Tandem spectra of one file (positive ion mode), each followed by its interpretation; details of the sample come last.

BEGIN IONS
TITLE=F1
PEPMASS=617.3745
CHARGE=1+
69.071 15
85.028 3
111.117 100 C8H15+
112.120 9
127.039 2
129.127 100 C8H17O+
130.131 10
145.049 4 C6H9O4+
147.138 31 C8H19O2+
148.142 3
289.945 2
309.192 3
331.174 2
331.953 3
351.961 3
393.970 7
413.977 5
415.972 5
455.987 7
457.986 2
475.993 9
477.989 13
540.006 37
558.018 12
END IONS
The ion is C28H57O14+. Likely class: Fatty Acyls. Estimated probability 0.95. RT = 3.3 min.
Ranked candidates for C14H28O7 [2M+H]+: CC(O)CCCC(C)(C)OC1OC(CO)C(O)C(O)C1O (in silico), p=12%; CC(O)CCCCC(C)OC1OC(CO)C(O)C(O)C1O (in silico), p=3%; CC(CCCC(C)(C)O)OC1OC(CO)C(O)C(O)C1O (in silico), p=3%; none of these, p=82%

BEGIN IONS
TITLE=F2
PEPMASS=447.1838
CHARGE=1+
203.053 17 C6H12NaO6+
211.098 4
223.130 11 C11H20NaO3+
267.122 4
285.131 36 C12H22NaO6+
286.136 4
291.041 2
373.148 6
385.183 8 C17H30NaO8+
386.183 3
389.109 3
445.171 2
447.185 100 C18H32NaO11+ (precursor)
END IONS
C18H32NaO11+; most likely C18H32O11 as [M+Na]+. No structure assigned. Estimated probability 0.97. RT = 2.8 min

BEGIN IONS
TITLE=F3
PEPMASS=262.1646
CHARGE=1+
83.085 5 C6H11+
84.046 2
84.961 2
85.029 3 C4H5O2+
97.031 5
98.975 3
112.112 3
115.038 5
120.028 3
126.055 3 C6H8NO2+
127.039 4 C6H7O3+
131.002 5
144.065 23 C6H10NO3+
145.053 3
147.031 4
149.012 4
162.036 3
162.076 17 C6H12NO4+
165.041 4
167.021 2
193.037 4
226.144 4 C12H20NO3+
239.042 3
244.153 100 C12H22NO4+
245.158 11
END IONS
Level 3: related to the [M+H]+ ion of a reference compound, CCCC(C)NC(C=O)C(O)C(O)C(O)CO, with +C (+12.0000 Da). Ion C12H24NO5+, neutral C12H23NO5. The link is tentative. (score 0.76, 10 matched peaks). RT = 0.4 min

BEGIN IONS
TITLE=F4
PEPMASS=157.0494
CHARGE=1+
68.028 3
71.014 3
84.018 2
85.028 2
86.097 3
87.008 2
93.022 6
95.013 2
96.020 11 C5H4O2+•
112.990 2
113.023 9 C5H5O3+
114.031 6
142.026 100 C6H6O4+•
143.029 7
149.011 2
157.050 64 C7H9O4+ (precursor)
END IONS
C7H9O4+; most likely C7H8O4 as [M+H]+. No structure assigned. Likely class: Pyrans. Estimated probability 0.98. RT = 2.2 min.
Ranked candidates for C7H8O4 [M+H]+: 2,3-dimethoxypyran-4-one, COc1occc(=O)c1OC, p=17%; 5-hydroxy-3-methoxy-2-methylpyran-4-one, COc1c(C)occ(O)c1=O (in silico), p=4%; none of these, p=79%

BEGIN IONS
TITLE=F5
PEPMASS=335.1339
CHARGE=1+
71.015 10
73.029 13 C3H5O2+
85.029 65 C4H5O2+
95.013 7 C5H3O2+
97.029 11 C5H5O2+
98.977 6
99.009 13
101.023 26 C4H5O3+
103.041 10
103.076 22 C5H11O2+
113.023 73 C5H5O3+
114.029 5
130.999 6
131.034 27 C5H7O4+
141.019 50 C6H5O4+
145.049 6 C6H9O4+
147.042 5
152.035 8
159.029 23 C6H7O5+
159.102 100 C8H15O3+
160.106 5
164.108 6
169.049 6 C8H9O4+
177.111 5 C8H17O4+
187.057 5
189.006 6
244.116 9
300.143 6
END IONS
The ion is C14H23O9+. Estimated probability 1.00. RT = 2.6 min

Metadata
Source given for the study: food metagenome
Instrument: maXis
Latitude and longitude as deposited: 33.07 N, 116.59 W
Strain: apple variety Ribston Pippen
Time: day 6 of fermentation
Extract: methanol
Method: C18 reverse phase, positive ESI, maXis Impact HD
Material: supernatant from fermenting juice
Project: GFOP - Food - Plate1-26;28
Keywords: Food, Global FoodOmics, GFOP, Beverage
